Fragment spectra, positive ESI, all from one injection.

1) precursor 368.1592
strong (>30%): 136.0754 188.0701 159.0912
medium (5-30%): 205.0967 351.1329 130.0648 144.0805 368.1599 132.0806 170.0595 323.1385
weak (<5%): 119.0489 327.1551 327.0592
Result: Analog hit: H-phe-trp-oh | NC(Cc1ccccc1)C(=O)NC(Cc1c[nH]c2ccccc12)C(=O)O | [M+H]+ | delta +15.9949 | +O. Likely C20H21N3O4, observed as [M+H]+. Treat the relationship as a lead only. Eluted at 2.8 min.
Peak formulas, by exact mass: 368.1599: C20H22N3O4+ (precursor); 205.0967: C11H13N2O2+; 188.0701: C11H10NO2+; 159.0912: C10H11N2+; 144.0805: C10H10N+; 136.0754: C8H10NO+; 132.0806: C9H10N+; 130.0648: C9H8N+; 119.0489: C8H7O+

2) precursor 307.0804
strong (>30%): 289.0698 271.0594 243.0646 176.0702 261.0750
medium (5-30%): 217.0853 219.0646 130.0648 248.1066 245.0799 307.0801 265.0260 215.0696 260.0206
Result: Composition C15H15O7+; not identified further. This ion alone may not settle the call. Estimated probability 0.98. Eluted at 2.8 min.
Peak formulas, by exact mass: 307.0801: C15H15O7+ (precursor); 289.0698: C15H13O6+; 271.0594: C15H11O5+; 261.0750: C14H13O5+; 245.0799: C14H13O4+; 243.0646: C14H11O4+; 219.0646: C12H11O4+; 217.0853: C13H13O3+; 215.0696: C13H11O3+

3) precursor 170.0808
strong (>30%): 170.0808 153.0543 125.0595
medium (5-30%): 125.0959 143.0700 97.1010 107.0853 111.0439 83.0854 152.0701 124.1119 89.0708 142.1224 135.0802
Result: Composition C8H12NO3+; not identified further. Estimated probability 0.97. Eluted at 2.7 min.
Peak formulas, by exact mass: 170.0808: C8H12NO3+ (precursor); 153.0543: C8H9O3+; 152.0701: C8H10NO2+; 143.0700: C7H11O3+; 125.0595: C7H9O2+; 111.0439: C6H7O2+; 83.0854: C6H11+

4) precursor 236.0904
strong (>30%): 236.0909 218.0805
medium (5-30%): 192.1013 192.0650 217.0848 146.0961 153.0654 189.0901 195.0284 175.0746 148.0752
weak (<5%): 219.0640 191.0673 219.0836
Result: Composition C12H14NO4+; not identified further. Estimated probability 0.98. Eluted at 2.8 min.
Peak formulas, by exact mass: 236.0909: C12H14NO4+ (precursor); 219.0640: C12H11O4+; 218.0805: C12H12NO3+; 192.1013: C11H14NO2+; 192.0650: C10H10NO3+; 175.0746: C11H11O2+; 148.0752: C9H10NO+; 146.0961: C10H12N+

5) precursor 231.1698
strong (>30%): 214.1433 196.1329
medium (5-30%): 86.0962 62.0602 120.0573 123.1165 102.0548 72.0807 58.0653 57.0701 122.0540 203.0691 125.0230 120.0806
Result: Ion C11H23N2O3+, likely [M+NH4]+ of C11H19NO3; structure open. Estimated probability 0.89. Eluted at 2.8 min.
Peak formulas, by exact mass: 214.1433: C11H20NO3+; 196.1329: C11H18NO2+; 125.0230: C6H5O3+; 123.1165: C9H15+; 120.0806: C8H10N+; 120.0573: C8H8O+•; 102.0548: C4H8NO2+; 86.0962: C5H12N+; 72.0807: C4H10N+; 62.0602: C2H8NO+; 58.0653: C3H8N+; 57.0701: C4H9+

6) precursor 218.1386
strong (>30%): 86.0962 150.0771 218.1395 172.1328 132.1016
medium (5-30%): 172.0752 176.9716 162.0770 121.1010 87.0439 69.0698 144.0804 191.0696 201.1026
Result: Composition C10H20NO4+; not identified further. Likely class: Carboxylic acids and derivatives. Estimated probability 1.00. Eluted at 2.8 min.
Peak formulas, by exact mass: 218.1395: C10H20NO4+ (precursor); 172.1328: C9H18NO2+; 132.1016: C6H14NO2+; 121.1010: C9H13+; 87.0439: C4H7O2+; 86.0962: C5H12N+; 69.0698: C5H9+

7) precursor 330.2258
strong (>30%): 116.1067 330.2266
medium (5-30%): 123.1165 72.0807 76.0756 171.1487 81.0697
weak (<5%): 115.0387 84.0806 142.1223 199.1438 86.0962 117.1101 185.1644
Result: Ion C17H32NO5+, likely [M+H]+ of C17H31NO5; structure open. Estimated probability 0.95. Eluted at 2.7 min.
Peak formulas, by exact mass: 330.2266: C17H32NO5+ (precursor); 142.1223: C8H16NO+; 123.1165: C9H15+; 116.1067: C6H14NO+; 115.0387: C5H7O3+; 84.0806: C5H10N+; 81.0697: C6H9+; 76.0756: C3H10NO+; 72.0807: C4H10N+
Ranked candidates for C17H31NO5 [M+H]+: COCCN1C(C)(C)CC(OC(=O)CCCC(=O)O)CC1(C)C (in silico) (0.09); COCCN1C(C)(C)CC(OC(=O)CCC(=O)OC)CC1(C)C (in silico) (0.06); something else (0.85)

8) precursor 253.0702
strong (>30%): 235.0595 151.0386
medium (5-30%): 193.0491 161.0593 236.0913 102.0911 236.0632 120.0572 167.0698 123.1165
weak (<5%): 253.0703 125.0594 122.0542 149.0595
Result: Ion C12H13O6+, likely [M+H]+ of C12H12O6; structure open. Estimated probability 0.99. Eluted at 2.8 min.
Peak formulas, by exact mass: 253.0703: C12H13O6+ (precursor); 235.0595: C12H11O5+; 193.0491: C10H9O4+; 167.0698: C9H11O3+; 161.0593: C10H9O2+; 151.0386: C8H7O3+
Ranked candidates for C12H12O6 [M+H]+: Cc1cc(O)cc2c1C(=O)CC(O)(CC(=O)O)O2 (in silico) (0.10); 5-(2,4-dihydroxy-6-methylphenyl)-3,5-dioxopentanoic acid, Cc1cc(O)cc(O)c1C(=O)CC(=O)CC(=O)O (0.06); CC1(O)CC(=O)c2c(CC(=O)O)cc(O)cc2O1 (in silico) (0.06); something else (0.78)

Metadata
Organism: Alternaria
Acquired on: Q Exactive
Preparation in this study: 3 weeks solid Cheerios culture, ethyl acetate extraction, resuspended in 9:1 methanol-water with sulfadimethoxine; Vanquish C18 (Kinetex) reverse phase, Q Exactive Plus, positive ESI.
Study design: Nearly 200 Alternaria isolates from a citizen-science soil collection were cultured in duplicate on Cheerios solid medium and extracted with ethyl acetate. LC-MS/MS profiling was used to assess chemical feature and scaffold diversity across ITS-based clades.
Material: fungal culture extract
Time: 3 weeks
Extract: ethyl acetate
Method: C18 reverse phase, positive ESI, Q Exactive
Study: Chemical and Genetic Fungal Diversity
